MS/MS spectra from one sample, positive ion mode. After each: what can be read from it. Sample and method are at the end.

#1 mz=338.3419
1. 338.342; 100% = precursor
2. 83.085; 22% = C6H11+
3. 321.315; 20% = C22H41O+ loss of NH3
4. 97.102; 15% = C7H13+
5. 95.086; 10% = C7H11+
6. 100.076; 9% = C5H10NO+
7. 69.070; 9% = C5H9+
8. 303.307; 9% = C22H39+ loss of H2O + NH3
9. 93.070; 9% = C7H9+
10. 114.092; 8% = C6H12NO+
11. 121.102; 7% = C9H13+
12. 135.116; 7% = C10H15+
13. 97.065; 7%
14. 85.102; 6%
15. 81.070; 6% = C6H9+
16. 107.086; 6% = C8H11+
17. 109.102; 5% = C8H13+
18. 322.318; 4%
19. 111.116; 4% = C8H15+
20. 71.085; 4% = C5H11+
Assignment: [M+H]+ of FA 22:1 amide, C22H43NO; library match, given at the level the spectrum supports. Belongs to fatty acid amide. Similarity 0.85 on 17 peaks. Retention 18.1 min.

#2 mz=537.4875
1. 269.248; 100% = C17H33O2+
2. 251.238; 89% = C17H31O+
3. 233.226; 22% = C17H29+
4. 270.251; 17%
5. 252.241; 15%
6. 135.117; 12% = C10H15+
7. 97.101; 12% = C7H13+
8. 121.101; 11% = C9H13+
9. 95.086; 10% = C7H11+
10. 83.086; 10% = C6H11+
11. 149.133; 10% = C11H17+
12. 81.070; 8% = C6H9+
13. 139.112; 8% = C9H15O+
14. 153.128; 7% = C10H17O+
15. 163.148; 7% = C12H19+
16. 109.101; 7% = C8H13+
17. 125.096; 6% = C8H13O+
18. 167.143; 6% = C11H19O+
19. 199.170; 6% = C12H23O2+
20. 107.085; 5% = C8H11+
21. 185.154; 5% = C11H21O2+
22. 111.117; 5% = C8H15+
Assignment: The ion is C34H65O4+. Likely class: Fatty Acyls. (p = 1.00). Retention 15.6 min.

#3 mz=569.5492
1. 267.269; 100% = C18H35O+
2. 285.278; 63% = C18H37O2+
3. 268.272; 21%
4. 95.087; 16% = C7H11+
5. 286.283; 13%
6. 109.102; 12% = C8H13+
7. 303.290; 11% = C18H39O3+
8. 123.117; 10% = C9H15+
9. 85.101; 9% = C6H13+
10. 97.102; 8% = C7H13+
11. 249.257; 7% = C18H33+
12. 71.085; 6% = C5H11+
13. 83.085; 6% = C6H11+
14. 137.133; 5% = C10H17+
Assignment: The ion is C36H73O4+. (p = 1.00). Retention 17.5 min.

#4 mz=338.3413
1. 338.343; 100% = precursor
2. 321.316; 19% = C22H41O+ loss of NH3
3. 83.086; 13% = C6H11+
4. 97.102; 11% = C7H13+
5. 303.306; 8% = C22H39+ loss of H2O + NH3
6. 95.086; 7% = C7H11+
7. 69.070; 6%
8. 81.070; 6% = C6H9+
9. 100.076; 6% = C5H10NO+
10. 114.092; 5% = C6H12NO+
11. 121.102; 5% = C9H13+
12. 97.065; 5% = C6H9O+
13. 135.118; 5% = C10H15+
14. 109.102; 5% = C8H13+
15. 322.320; 4%
16. 111.118; 4% = C8H15+
17. 93.070; 4% = C7H9+
18. 111.081; 4% = C7H11O+
19. 107.086; 4% = C8H11+
20. 149.133; 3% = C11H17+ loss of C11H27NO
21. 128.108; 3% = C7H14NO+
22. 86.060; 3% = C4H8NO+
Assignment: Lipid FA 22:1 amide (C22H43NO, [M+H]+), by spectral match. (fatty acid amide). Retention 17.9 min.

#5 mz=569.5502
1. 267.268; 100% = C18H35O+
2. 285.279; 69% = C18H37O2+
3. 95.086; 24% = C7H11+
4. 268.271; 17%
5. 97.102; 14% = C7H13+
6. 286.283; 12%
7. 85.102; 12% = C6H13+
8. 109.101; 12% = C8H13+
9. 83.085; 9% = C6H11+
10. 71.085; 8% = C5H11+
11. 303.290; 7% = C18H39O3+
12. 249.256; 7% = C18H33+
13. 111.117; 6% = C8H15+
14. 123.116; 6% = C9H15+
15. 81.069; 5% = C6H9+
16. 99.116; 5% = C7H15+
17. 137.132; 5% = C10H17+
18. 103.075; 5% = C5H11O2+
Assignment: The ion is C36H73O4+. (p = 1.00). Retention 17.4 min.

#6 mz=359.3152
1. 267.268; 100% = C18H35O+ loss of C3H8O3
2. 341.304; 99% = C21H41O3+ loss of H2O
3. 95.085; 35% = C7H11+
4. 342.308; 23%
5. 85.101; 21% = C6H13+
6. 109.101; 19% = C8H13+
7. 97.101; 18% = C7H13+
8. 81.070; 16% = C6H9+
9. 268.271; 16%
10. 71.085; 16% = C5H11+
11. 285.278; 14% = C18H37O2+ loss of C3H6O2
12. 123.116; 12% = C9H15+
13. 111.117; 11% = C8H15+
14. 83.086; 11% = C6H11+
15. 137.132; 10% = C10H17+
16. 249.258; 9% = C18H33+ loss of C3H10O4
17. 99.117; 5% = C7H15+
18. 151.148; 4% = C11H19+
19. 67.055; 4% = C5H7+
20. 165.163; 3% = C12H21+ loss of C9H22O4
21. 69.070; 3% = C5H9+
22. 125.133; 3% = C9H17+
Assignment: [M+H]+ of C21H42O4. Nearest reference: MG 18:0; the fit is partial. (monoacylglycerol). Retention 16.4 min.

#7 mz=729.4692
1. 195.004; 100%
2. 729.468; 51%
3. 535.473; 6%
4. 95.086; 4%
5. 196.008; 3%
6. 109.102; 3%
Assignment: C37H71NaO10P+; most likely C37H71O10P as [M+Na]+. No structure assigned. Likely class: Glycerophospholipids. (p = 1.00). Retention 22.4 min.

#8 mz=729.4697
1. 195.004; 100%
2. 729.468; 68% = precursor
3. 95.087; 7% = C7H11+
4. 176.994; 5%
Assignment: C37H71NaO10P+; most likely C37H71O10P as [M+Na]+. No structure assigned. Likely class: Glycerophospholipids. (p = 1.00). Retention 22.2 min.

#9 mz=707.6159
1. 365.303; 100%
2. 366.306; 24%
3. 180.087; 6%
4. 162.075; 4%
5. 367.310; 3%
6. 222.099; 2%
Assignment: No confident match or formula. Retention 17.6 min.

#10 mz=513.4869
1. 239.237; 100% = C16H31O+
2. 257.248; 92% = C16H33O2+
3. 95.086; 19% = C7H11+
4. 240.240; 15%
5. 258.251; 14%
6. 275.258; 14% = C16H35O3+
7. 109.101; 13% = C8H13+
8. 85.101; 13% = C6H13+
9. 81.070; 9% = C6H9+
10. 83.085; 9% = C6H11+
11. 71.085; 9% = C5H11+
12. 97.102; 8% = C7H13+
13. 123.117; 7% = C9H15+
14. 89.060; 6%
15. 221.225; 5% = C16H29+
16. 111.116; 5% = C8H15+
17. 103.076; 4%
18. 137.132; 4%
19. 139.148; 3%
20. 276.261; 3%
21. 151.149; 2%
Assignment: The ion is C32H65O4+. Likely class: Fatty Acyls. (p = 1.00). Retention 15.9 min.

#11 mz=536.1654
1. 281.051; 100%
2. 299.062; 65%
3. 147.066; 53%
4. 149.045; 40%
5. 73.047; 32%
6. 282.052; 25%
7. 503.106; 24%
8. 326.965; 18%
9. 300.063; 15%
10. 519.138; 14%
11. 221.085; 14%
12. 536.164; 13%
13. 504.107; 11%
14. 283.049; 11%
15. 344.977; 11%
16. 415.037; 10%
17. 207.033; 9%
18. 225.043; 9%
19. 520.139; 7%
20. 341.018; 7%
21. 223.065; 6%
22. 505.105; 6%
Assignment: Not annotated. Retention 20.8 min.

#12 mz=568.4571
1. 568.456; 100% = precursor
2. 368.352; 85% = C23H46NO2+
3. 311.294; 73% = C20H39O2+
4. 102.091; 50% = C5H12NO+
5. 123.117; 45% = C9H15+
6. 369.355; 17%
7. 81.070; 16% = C6H9+
8. 312.298; 12%
9. 84.081; 8% = C5H10N+
10. 394.369; 5% = C25H48NO2+ loss of C8H14O4
11. 124.120; 4%
12. 95.085; 4% = C7H11+
13. 128.108; 4% = C7H14NO+
14. 103.095; 3%
15. 370.359; 3%
Assignment: C33H62NO6+; most likely C33H61NO6 as [M+H]+. No structure assigned. Likely class: Fatty Acyls. (p = 0.97). Retention 16.2 min.
Possible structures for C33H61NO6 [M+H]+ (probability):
CCCCCCCCCCCCCCCCCC(=O)OCCN1C(C)(C)CC(OC(=O)CCC(=O)O)CC1(C)C (in silico): 22%
something else: 78%

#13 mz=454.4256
1. 394.405; 100% = C26H52NO+ loss of C2H4O2
2. 436.415; 33% = C28H54NO2+ loss of H2O
3. 395.408; 25%
4. 86.060; 16% = C4H8NO+
5. 437.419; 8%
6. 366.410; 7% = C25H52N+ loss of C3H4O3
7. 454.425; 6% = precursor
8. 382.405; 5% = C25H52NO+ loss of C3H4O2
9. 376.394; 4% = C26H50N+ loss of C2H6O3
10. 412.415; 4%
11. 95.086; 2%
Assignment: C28H56NO3+; most likely C28H55NO3 as [M+H]+. No structure assigned. (p = 0.89). Retention 19.8 min.
Possible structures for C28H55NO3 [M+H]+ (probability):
CCCCCCCCCCCCCCCCCCCCCCCC(=O)C(CO)NC(C)=O (in silico): 12%
something else: 88%

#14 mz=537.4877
1. 269.247; 100% = C17H33O2+
2. 251.237; 94% = C17H31O+
3. 233.226; 25% = C17H29+
4. 252.240; 18%
5. 270.251; 17%
6. 97.101; 14% = C7H13+
7. 95.086; 14% = C7H11+
8. 135.116; 11% = C10H15+
9. 83.085; 11% = C6H11+
10. 121.101; 11% = C9H13+
11. 149.133; 10% = C11H17+
12. 125.096; 8% = C8H13O+
13. 109.101; 8% = C8H13+
14. 139.111; 8% = C9H15O+
15. 85.101; 7% = C6H13+
16. 81.070; 7% = C6H9+
17. 199.169; 6% = C12H23O2+
18. 177.164; 6% = C13H21+
19. 163.148; 6% = C12H19+
20. 185.154; 6% = C11H21O2+
21. 123.117; 6% = C9H15+
22. 181.158; 6% = C12H21O+
Assignment: The ion is C34H65O4+. Likely class: Fatty Acyls. (p = 1.00). Retention 15.6 min.

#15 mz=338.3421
1. 338.341; 100% = precursor
2. 321.316; 18% = C22H41O+ loss of NH3
3. 97.101; 15% = C7H13+
4. 83.086; 12% = C6H11+
5. 100.077; 11% = C5H10NO+
6. 69.070; 9% = C5H9+
7. 81.070; 8% = C6H9+
8. 95.086; 7% = C7H11+
9. 93.070; 7% = C7H9+
10. 111.080; 7%
11. 107.086; 7% = C8H11+
12. 111.117; 6% = C8H15+
13. 121.101; 6% = C9H13+
14. 114.092; 5% = C6H12NO+
15. 135.117; 5% = C10H15+
16. 303.303; 5% = C22H39+ loss of H2O + NH3
17. 322.319; 5%
18. 97.065; 5%
19. 149.133; 5% = C11H17+ loss of C11H27NO
20. 109.101; 5% = C8H13+
21. 86.060; 4%
Assignment: Tentative: FA 22:1 amide (C22H43NO, [M+H]+). Compound class: fatty acid amide. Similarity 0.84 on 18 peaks. Retention 18.2 min.

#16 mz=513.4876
1. 239.237; 100% = C16H31O+
2. 257.247; 89% = C16H33O2+
3. 95.085; 17% = C7H11+
4. 240.240; 14%
5. 258.251; 14%
6. 85.101; 14% = C6H13+
7. 275.258; 13% = C16H35O3+
8. 109.101; 12% = C8H13+
9. 71.085; 10% = C5H11+
10. 97.101; 9% = C7H13+
11. 83.086; 7% = C6H11+
12. 81.069; 7% = C6H9+
13. 123.117; 6% = C9H15+
14. 221.226; 5% = C16H29+
15. 137.133; 5% = C10H17+
16. 103.075; 3%
17. 111.116; 3%
18. 89.060; 3%
19. 69.070; 3%
20. 99.117; 2%
21. 125.133; 2%
22. 276.263; 2%
Assignment: The ion is C32H65O4+. Likely class: Fatty Acyls. (p = 1.00). Retention 15.9 min.

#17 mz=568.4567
1. 568.458; 100% = precursor
2. 368.353; 84% = C23H46NO2+
3. 311.294; 74% = C20H39O2+
4. 102.092; 64% = C5H12NO+
5. 123.117; 59% = C9H15+
6. 369.357; 18%
7. 81.070; 17% = C6H9+
8. 84.081; 12% = C5H10N+
9. 312.298; 12%
10. 128.107; 6% = C7H14NO+
11. 394.368; 6% = C25H48NO2+ loss of C8H14O4
12. 95.086; 5% = C7H11+
Assignment: C33H62NO6+; most likely C33H61NO6 as [M+H]+. No structure assigned. Likely class: Fatty Acyls. (p = 0.97). Retention 16.3 min.
Possible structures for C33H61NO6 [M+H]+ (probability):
CCCCCCCCCCCCCCCCCC(=O)OCCN1C(C)(C)CC(OC(=O)CCC(=O)O)CC1(C)C (in silico): 22%
something else: 78%

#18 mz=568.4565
1. 568.457; 100% = precursor
2. 368.353; 85% = C23H46NO2+
3. 311.294; 66% = C20H39O2+
4. 123.117; 52% = C9H15+
5. 102.091; 49% = C5H12NO+
6. 312.298; 16%
7. 369.355; 15%
8. 81.070; 14% = C6H9+
9. 84.081; 10% = C5H10N+
10. 128.108; 7% = C7H14NO+
11. 124.120; 6%
12. 394.370; 4% = C25H48NO2+ loss of C8H14O4
13. 95.085; 4% = C7H11+
Assignment: C33H62NO6+; most likely C33H61NO6 as [M+H]+. No structure assigned. Likely class: Fatty Acyls. (p = 0.97). Retention 16.3 min.
Possible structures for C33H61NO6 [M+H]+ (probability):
CCCCCCCCCCCCCCCCCC(=O)OCCN1C(C)(C)CC(OC(=O)CCC(=O)O)CC1(C)C (in silico): 22%
something else: 78%

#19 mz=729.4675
1. 195.004; 100% = C3H9NaO6P+
2. 729.468; 43% = precursor
3. 176.993; 5% = C3H7NaO5P+
4. 95.086; 5% = C7H11+
5. 535.470; 4%
6. 196.007; 4%
7. 109.102; 4% = C8H13+
Assignment: C37H71NaO10P+; most likely C37H71O10P as [M+Na]+. No structure assigned. Likely class: Glycerophospholipids. (p = 1.00). Retention 22.4 min.

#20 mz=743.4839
1. 195.003; 100% = C3H9NaO6P+
2. 743.483; 40% = precursor
3. 95.086; 5% = C7H11+
4. 176.993; 4%
5. 196.007; 3%
6. 83.086; 3%
7. 549.489; 3%
8. 97.102; 3%
9. 109.102; 3%
10. 198.975; 2%
11. 135.118; 2%
12. 81.071; 2%
Assignment: C38H73NaO10P+; most likely C38H73O10P as [M+Na]+. No structure assigned. Likely class: Glycerophospholipids. (p = 0.97). Retention 22.6 min.

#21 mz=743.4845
1. 195.003; 100% = C3H9NaO6P+
2. 743.481; 35% = precursor
3. 176.994; 4%
4. 95.086; 4% = C7H11+
5. 196.008; 4%
6. 549.486; 4%
7. 109.102; 3%
8. 97.102; 3%
9. 81.071; 3%
10. 123.118; 2%
Assignment: C38H73NaO10P+; most likely C38H73O10P as [M+Na]+. No structure assigned. Likely class: Glycerophospholipids. (p = 0.98). Retention 22.6 min.

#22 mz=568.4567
1. 568.457; 100% = precursor
2. 368.353; 92% = C23H46NO2+
3. 311.295; 77% = C20H39O2+
4. 102.091; 59% = C5H12NO+
5. 123.117; 56% = C9H15+
6. 369.356; 20%
7. 81.071; 16% = C6H9+
8. 312.300; 16%
9. 84.081; 7% = C5H10N+
10. 95.086; 6% = C7H11+
11. 394.369; 5% = C25H48NO2+ loss of C8H14O4
12. 124.120; 5%
13. 128.107; 4% = C7H14NO+
14. 103.095; 3%
15. 101.023; 2%
Assignment: C33H62NO6+; most likely C33H61NO6 as [M+H]+. No structure assigned. Likely class: Fatty Acyls. (p = 0.97). Retention 16.3 min.
Possible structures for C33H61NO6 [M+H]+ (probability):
CCCCCCCCCCCCCCCCCC(=O)OCCN1C(C)(C)CC(OC(=O)CCC(=O)O)CC1(C)C (in silico): 22%
something else: 78%

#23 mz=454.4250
1. 394.405; 100% = C26H52NO+ loss of C2H4O2
2. 436.414; 41% = C28H54NO2+ loss of H2O
3. 395.408; 24%
4. 437.420; 15%
5. 86.060; 14% = C4H8NO+
6. 454.428; 7% = precursor
7. 366.408; 6% = C25H52N+ loss of C3H4O3
8. 376.395; 5% = C26H50N+ loss of C2H6O3
9. 412.417; 4%
Assignment: C28H56NO3+; most likely C28H55NO3 as [M+H]+. No structure assigned. (p = 0.89). Retention 19.7 min.
Possible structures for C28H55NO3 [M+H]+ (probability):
CCCCCCCCCCCCCCCCCCCCCCCC(=O)C(CO)NC(C)=O (in silico): 12%
something else: 88%

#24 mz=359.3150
1. 341.304; 100% = C21H41O3+ loss of H2O
2. 267.268; 89% = C18H35O+ loss of C3H8O3
3. 95.086; 37% = C7H11+
4. 109.101; 25% = C8H13+
5. 85.101; 22% = C6H13+
6. 342.308; 21%
7. 97.101; 18% = C7H13+
8. 268.271; 16%
9. 81.070; 16% = C6H9+
10. 83.085; 14% = C6H11+
11. 71.086; 13% = C5H11+
12. 123.117; 12% = C9H15+
13. 111.117; 11% = C8H15+
14. 285.279; 11% = C18H37O2+ loss of C3H6O2
15. 137.133; 10% = C10H17+
16. 249.257; 9% = C18H33+ loss of C3H10O4
17. 99.117; 6% = C7H15+
18. 151.148; 4% = C11H19+
19. 113.133; 4%
20. 167.179; 3%
21. 96.089; 3%
22. 69.069; 3% = C5H9+
Assignment: C21H42O4, [M+H]+: MG 18:0 or an isomer (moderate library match). Compound class: monoacylglycerol. Retention 16.3 min.

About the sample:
Organism: Burkholderia
Instrument: impact
Preparation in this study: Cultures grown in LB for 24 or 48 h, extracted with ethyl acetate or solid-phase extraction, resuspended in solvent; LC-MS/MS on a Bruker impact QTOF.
Time: 24 h
Extract: ethyl acetate
Medium: LB
Strain: Burkholderia cenocepacia J2315
Dataset: Burkholderia trimethoprim LB
Repository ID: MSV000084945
